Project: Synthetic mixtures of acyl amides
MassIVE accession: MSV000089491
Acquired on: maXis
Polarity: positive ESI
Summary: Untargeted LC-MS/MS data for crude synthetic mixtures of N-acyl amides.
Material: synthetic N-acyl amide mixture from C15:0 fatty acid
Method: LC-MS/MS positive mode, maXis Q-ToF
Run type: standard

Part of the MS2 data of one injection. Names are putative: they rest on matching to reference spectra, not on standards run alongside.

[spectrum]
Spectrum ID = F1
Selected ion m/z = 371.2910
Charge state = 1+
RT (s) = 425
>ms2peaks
#1 (83.0603,0.05) <C4H7N2+>
#2 (84.0442,0.22) <C4H6NO+>
#3 (95.0850,0.03)
#4 (101.0708,0.05) <C4H9N2O+>
#5 (129.0659,0.18) <C5H9N2O2+>
#6 (130.0495,1.00) <C5H8NO3+>
#7 (131.0529,0.07)
#8 (147.0763,0.23) <C5H11N2O3+>
#9 (242.2478,0.14) <C15H32NO+>
#10 (243.2529,0.02)
-> Ion C20H39N2O4+, likely [M+H]+ of C20H38N2O4; structure open. (p = 0.99).
Candidates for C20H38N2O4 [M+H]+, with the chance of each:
0.09 5-amino-5-oxo-2-(pentadecanoylamino)pentanoic acid, CCCCCCCCCCCCCCC(=O)NC(CCC(N)=O)C(=O)O (in silico)
0.91 other

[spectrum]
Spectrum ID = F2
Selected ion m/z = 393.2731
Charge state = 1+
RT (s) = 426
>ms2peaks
#1 (123.0517,0.06)
#2 (151.0480,0.21) <C5H8N2NaO2+>
#3 (152.0312,0.15) <C5H7NNaO3+>
#4 (153.0340,0.03)
#5 (169.0576,0.23) <C5H10N2NaO3+>
#6 (170.0605,0.02)
#7 (348.2504,0.03) <C19H35NNaO3+ (CH3NO lost)>
#8 (375.2575,0.02)
#9 (376.2473,0.06)
#10 (393.2735,1.00) <C20H38N2NaO4+ (precursor)>
-> Ion C20H38N2NaO4+, likely [M+Na]+ of C20H38N2O4; structure open. (p = 0.98).
Candidates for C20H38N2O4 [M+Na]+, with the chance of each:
0.07 5-amino-5-oxo-2-(pentadecanoylamino)pentanoic acid, CCCCCCCCCCCCCCC(=O)NC(CCC(N)=O)C(=O)O (in silico)
0.93 other

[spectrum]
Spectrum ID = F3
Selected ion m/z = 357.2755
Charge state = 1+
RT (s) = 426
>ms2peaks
#1 (87.0552,0.25) <C3H7N2O+>
#2 (88.0395,0.16) <C3H6NO2+>
#3 (95.0852,0.11) <C7H11+>
#4 (109.1003,0.09) <C8H13+>
#5 (116.0338,0.20) <C4H6NO3+>
#6 (133.0603,1.00) <C4H9N2O3+>
#7 (225.2214,0.25) <C15H29O+>
#8 (242.2483,0.56)
#9 (243.2516,0.11)
#10 (340.2482,0.13) <C19H34NO4+ (NH3 lost)>
-> Ion C19H37N2O4+, likely [M+H]+ of C19H36N2O4; structure open. (p = 0.97)

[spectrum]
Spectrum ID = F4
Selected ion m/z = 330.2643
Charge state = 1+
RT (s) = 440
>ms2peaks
#1 (81.0695,0.05) <C6H9+>
#2 (85.1011,0.05) <C6H13+>
#3 (88.0390,0.26) <C3H6NO2+>
#4 (95.0851,0.18) <C7H11+>
#5 (106.0495,1.00) <C3H8NO3+>
#6 (107.0521,0.05)
#7 (109.1007,0.08) <C8H13+>
#8 (123.1165,0.04) <C9H15+>
#9 (266.2484,0.08)
#10 (312.2534,0.08) <C18H34NO3+ (H2O lost)>
-> Ion C18H36NO4+, likely [M+H]+ of C18H35NO4; structure open. Likely class: Carboxylic acids and derivatives. (p = 0.99).
Candidates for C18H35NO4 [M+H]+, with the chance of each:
0.12 Ser-C15:0, CCCCCCCCCCCCCCC(=O)NC(CO)C(=O)O (in silico)
0.88 other

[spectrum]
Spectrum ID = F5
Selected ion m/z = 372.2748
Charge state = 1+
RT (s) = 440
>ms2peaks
#1 (84.0444,0.59) <C4H6NO+>
#2 (85.1011,0.04) <C6H13+>
#3 (95.0845,0.06) <C7H11+>
#4 (102.0542,0.34) <C4H8NO2+>
#5 (103.0580,0.02)
#6 (109.1005,0.04) <C8H13+>
#7 (130.0495,1.00) <C5H8NO3+>
#8 (131.0533,0.08)
#9 (148.0606,0.98) <C5H10NO4+>
#10 (149.0617,0.04)
-> Ion C20H38NO5+, likely [M+H]+ of C20H37NO5; structure open. Likely class: Carboxylic acids and derivatives. (p = 1.00).
Candidates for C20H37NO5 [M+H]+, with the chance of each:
0.10 2-(pentadecanoylamino)pentanedioic acid, CCCCCCCCCCCCCCC(=O)NC(CCC(=O)O)C(=O)O (in silico)
0.90 other

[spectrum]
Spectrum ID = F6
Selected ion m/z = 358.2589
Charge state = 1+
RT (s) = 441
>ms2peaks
#1 (88.0384,0.42) <C3H6NO2+>
#2 (95.0853,0.13) <C7H11+>
#3 (99.0472,0.06)
#4 (109.1015,0.07) <C8H13+>
#5 (116.0338,0.38) <C4H6NO3+>
#6 (121.0993,0.05)
#7 (123.0790,0.06)
#8 (123.1165,0.07) <C9H15+>
#9 (134.0445,1.00) <C4H8NO4+>
#10 (242.2493,0.07)
-> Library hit: CCCCCCCCCCCCCCC(=O)NC(CC(=O)O)C(=O)O; C19H35NO5; [M+H]+. The spectrum does not place double bonds or branches.

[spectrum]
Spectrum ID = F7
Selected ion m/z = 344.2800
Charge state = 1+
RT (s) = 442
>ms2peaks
#1 (83.0852,0.02)
#2 (85.1011,0.04)
#3 (95.0851,0.07) <C7H11+>
#4 (102.0550,0.22) <C4H8NO2+>
#5 (109.1003,0.04)
#6 (120.0650,1.00) <C4H10NO3+>
#7 (121.0683,0.05)
#8 (250.2525,0.04)
#9 (280.2624,0.04) <C18H34NO+ (CH2O2 + H2O lost)>
#10 (326.2683,0.12) <C19H36NO3+ (H2O lost)>
-> Ion formula C19H38NO4+; adduct and structure open. (p = 1.00)

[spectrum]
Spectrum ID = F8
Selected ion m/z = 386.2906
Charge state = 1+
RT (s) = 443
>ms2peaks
#1 (95.0851,0.02)
#2 (98.0596,0.41) <C5H8NO+>
#3 (99.0633,0.03)
#4 (116.0700,0.23) <C5H10NO2+>
#5 (144.0649,1.00) <C6H10NO3+>
#6 (145.0695,0.08)
#7 (162.0760,0.36) <C6H12NO4+>
#8 (163.0800,0.02)
#9 (188.0691,0.07)
-> Ion C21H40NO5+, likely [M+H]+ of C21H39NO5; structure open. (p = 1.00).
Candidates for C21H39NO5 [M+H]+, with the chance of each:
0.10 aminoadipic acid-C15:0, CCCCCCCCCCCCCCC(=O)NC(CCCC(=O)O)C(=O)O (in silico)
0.90 other

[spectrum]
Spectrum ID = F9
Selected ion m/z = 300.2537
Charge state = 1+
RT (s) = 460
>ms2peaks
#1 (76.0393,0.72) <C2H6NO2+>
#2 (81.0697,0.39) <C6H9+>
#3 (83.0860,0.16) <C6H11+>
#4 (85.1009,0.37) <C6H13+>
#5 (95.0854,1.00) <C7H11+>
#6 (96.0891,0.07)
#7 (97.0994,0.07)
#8 (109.1008,0.45) <C8H13+>
#9 (123.1158,0.13) <C9H15+>
#10 (137.1326,0.08) <C10H17+>
-> Ion formula C17H34NO3+; adduct and structure open. Likely class: Carboxylic acids and derivatives. (p = 1.00)

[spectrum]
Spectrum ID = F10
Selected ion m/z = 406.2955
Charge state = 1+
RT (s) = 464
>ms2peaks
#1 (91.0540,0.04) <C7H7+>
#2 (119.0489,0.11) <C8H7O+>
#3 (123.0435,0.17)
#4 (136.0753,1.00) <C8H10NO+>
#5 (137.0786,0.10)
#6 (147.0435,0.12) <C9H7O2+>
#7 (165.0545,0.60) <C9H9O3+>
#8 (166.0577,0.06)
#9 (182.0811,0.30) <C9H12NO3+>
#10 (183.0844,0.03)
-> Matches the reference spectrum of Tyr-C15:0. Formula C24H39NO4, ion [M+H]+, structure CCCCCCCCCCCCCCC(=O)NC(Cc1ccc(O)cc1)C(=O)O. The spectrum does not place double bonds or branches.

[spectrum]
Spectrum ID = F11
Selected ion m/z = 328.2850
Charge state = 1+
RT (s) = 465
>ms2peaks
#1 (81.0697,0.03)
#2 (85.1016,0.03)
#3 (86.0599,1.00) <C4H8NO+>
#4 (87.0439,0.23) <C4H7O2+>
#5 (87.0628,0.04)
#6 (95.0851,0.07) <C7H11+>
#7 (104.0703,0.24) <C4H10NO2+>
#8 (109.1007,0.04) <C8H13+>
-> Ion formula C19H38NO3+; adduct and structure open. Likely class: Fatty Acyls. (p = 1.00)

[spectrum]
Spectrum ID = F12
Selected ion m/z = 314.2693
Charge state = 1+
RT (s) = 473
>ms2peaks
#1 (81.0699,0.17) <C6H9+>
#2 (83.0846,0.05) <C6H11+>
#3 (85.1006,0.13) <C6H13+>
#4 (90.0547,1.00) <C3H8NO2+>
#5 (91.0588,0.06)
#6 (95.0853,0.46) <C7H11+>
#7 (97.1009,0.03) <C7H13+>
#8 (109.1013,0.19) <C8H13+>
#9 (123.1158,0.05) <C9H15+>
#10 (137.1322,0.03) <C10H17+>
-> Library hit: CCCCCCCCCCCCCCC(=O)NC(C)C(=O)O; C18H35NO3; [M+H]+. The spectrum does not place double bonds or branches.

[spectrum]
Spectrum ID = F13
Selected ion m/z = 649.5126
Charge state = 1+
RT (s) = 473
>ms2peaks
#1 (137.0552,0.03)
#2 (181.0826,0.04)
#3 (193.0874,0.02)
#4 (223.0917,0.03)
#5 (323.1490,0.04)
#6 (336.2509,1.00) <C18H35NNaO3+>
#7 (337.1142,0.03)
#8 (337.1608,0.03)
#9 (337.2554,0.25)
#10 (339.1457,0.03)
-> Ion C36H70N2NaO6+, likely [2M+Na]+ of C18H35NO3; structure open. This ion alone may not settle the call. (p = 0.91)

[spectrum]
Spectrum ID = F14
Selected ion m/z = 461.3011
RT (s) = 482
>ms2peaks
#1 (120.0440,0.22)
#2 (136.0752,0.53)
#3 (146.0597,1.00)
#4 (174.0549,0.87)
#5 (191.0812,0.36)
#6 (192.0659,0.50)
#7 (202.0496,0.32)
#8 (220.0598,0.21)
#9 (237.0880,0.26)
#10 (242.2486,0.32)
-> Unassigned.

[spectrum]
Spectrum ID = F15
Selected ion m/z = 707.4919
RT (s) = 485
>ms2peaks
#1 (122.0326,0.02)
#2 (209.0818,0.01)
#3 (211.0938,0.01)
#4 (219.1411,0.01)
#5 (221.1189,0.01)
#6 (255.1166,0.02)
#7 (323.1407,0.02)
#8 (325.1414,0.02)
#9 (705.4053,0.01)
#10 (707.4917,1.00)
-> Unassigned.

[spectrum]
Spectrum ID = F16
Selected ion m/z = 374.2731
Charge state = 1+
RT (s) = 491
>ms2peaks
#1 (95.0845,0.05) <C7H11+>
#2 (102.0546,0.09) <C4H8NO2+>
#3 (104.0524,0.63) <C4H10NS+>
#4 (133.0316,0.87) <C5H9O2S+>
#5 (150.0580,1.00) <C5H12NO2S+>
#6 (151.0618,0.06)
#7 (250.2535,0.05)
#8 (280.2639,0.11)
#9 (326.2690,0.36) <C19H36NO3+ (CH4S lost)>
#10 (327.2726,0.08)
-> Ion C20H40NO3S+, likely [M+H]+ of C20H39NO3S; structure open. (p = 1.00)

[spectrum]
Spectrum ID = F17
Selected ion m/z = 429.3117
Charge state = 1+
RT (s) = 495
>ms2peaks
#1 (130.0649,0.05) <C9H8N+>
#2 (132.0805,0.07) <C9H10N+>
#3 (144.0803,0.05) <C10H10N+>
#4 (146.0598,0.26) <C9H8NO+>
#5 (159.0915,0.38) <C10H11N2+>
#6 (160.0942,0.04)
#7 (170.0600,0.04) <C11H8NO+>
#8 (188.0706,1.00) <C11H10NO2+>
#9 (189.0739,0.13)
#10 (205.0972,0.09) <C11H13N2O2+>
-> Ion formula C26H41N2O3+; adduct and structure open. (p = 1.00)

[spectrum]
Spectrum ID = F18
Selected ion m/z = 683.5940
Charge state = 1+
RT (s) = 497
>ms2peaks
#1 (118.0860,1.00) <C5H12NO2+>
#2 (119.0888,0.05)
#3 (225.2211,0.06) <C15H29O+>
#4 (296.2951,0.10)
#5 (297.2981,0.03)
#6 (324.2900,0.07)
#7 (340.2851,0.03)
#8 (342.3008,0.53)
#9 (343.3042,0.12)
-> Ion formula C40H79N2O6+; adduct and structure open. (p = 0.98)

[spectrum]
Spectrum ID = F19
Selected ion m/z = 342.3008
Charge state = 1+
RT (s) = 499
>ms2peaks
#1 (81.0690,0.07) <C6H9+>
#2 (85.1017,0.08) <C6H13+>
#3 (95.0848,0.11) <C7H11+>
#4 (109.1005,0.07) <C8H13+>
#5 (116.0709,0.12) <C5H10NO2+>
#6 (118.0862,1.00) <C5H12NO2+>
#7 (119.0902,0.08)
#8 (123.0410,0.03)
#9 (123.1192,0.05)
-> Ion formula C20H40NO3+; adduct and structure open. Likely class: Carboxylic acids and derivatives. (p = 1.00)

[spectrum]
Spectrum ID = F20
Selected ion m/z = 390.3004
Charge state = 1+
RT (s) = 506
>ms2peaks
#1 (103.0538,0.04) <C8H7+>
#2 (120.0804,1.00) <C8H10N+>
#3 (121.0840,0.11)
#4 (131.0481,0.04) <C9H7O+>
#5 (149.0591,0.03) <C9H9O2+>
#6 (166.0862,0.39) <C9H12NO2+>
#7 (167.0898,0.04)
-> Neutral formula C24H39NO3 ([M+H]+); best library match Phe-C15:0, SMILES CCCCCCCCCCCCCCC(=O)NC(Cc1ccccc1)C(=O)O. Chain isomers are possible.

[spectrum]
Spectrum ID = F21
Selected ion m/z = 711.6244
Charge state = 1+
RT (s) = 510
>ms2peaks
#1 (86.0961,0.23) <C5H12N+>
#2 (123.0414,0.03)
#3 (132.1018,1.00) <C6H14NO2+>
#4 (133.1056,0.06)
#5 (225.2210,0.05) <C15H29O+>
#6 (310.3072,0.04)
#7 (338.3051,0.03)
#8 (356.3162,0.25) <C21H42NO3+>
#9 (357.3202,0.04)
-> Ion formula C42H83N2O6+; adduct and structure open. (p = 0.99).
Candidates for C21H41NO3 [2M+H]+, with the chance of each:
0.15 4-methyl-2-(pentadecanoylamino)pentanoic acid, CCCCCCCCCCCCCCC(=O)NC(CC(C)C)C(=O)O (in silico)
0.03 3-methyl-2-(pentadecanoylamino)pentanoic acid, CCCCCCCCCCCCCCC(=O)NC(C(=O)O)C(C)CC
0.82 other

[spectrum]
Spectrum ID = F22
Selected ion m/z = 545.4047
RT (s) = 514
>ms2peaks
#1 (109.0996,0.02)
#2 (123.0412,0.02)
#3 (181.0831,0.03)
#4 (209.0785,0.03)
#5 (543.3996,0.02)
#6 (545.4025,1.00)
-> Unknown.

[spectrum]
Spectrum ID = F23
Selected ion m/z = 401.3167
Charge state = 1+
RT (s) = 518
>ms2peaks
#1 (130.0646,0.10) <C9H8N+>
#2 (132.0431,0.05) <C8H6NO+>
#3 (132.0816,0.09)
#4 (142.0632,0.03)
#5 (159.0916,0.46) <C10H11N2+>
#6 (160.0760,1.00) <C10H10NO+>
#7 (161.0804,0.09)
#8 (177.1019,0.20) <C10H13N2O+>
#9 (399.3065,0.14)
#10 (401.3139,0.04)
-> Ion C25H41N2O2+, likely [M+H]+ of C25H40N2O2; structure open. (p = 0.99).
Candidates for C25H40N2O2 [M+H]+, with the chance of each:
0.15 N-[2-(5-hydroxy-1H-indol-3-yl)ethyl]pentadecanamide, CCCCCCCCCCCCCCC(=O)NCCc1c[nH]c2ccc(O)cc12 (in silico)
0.85 other
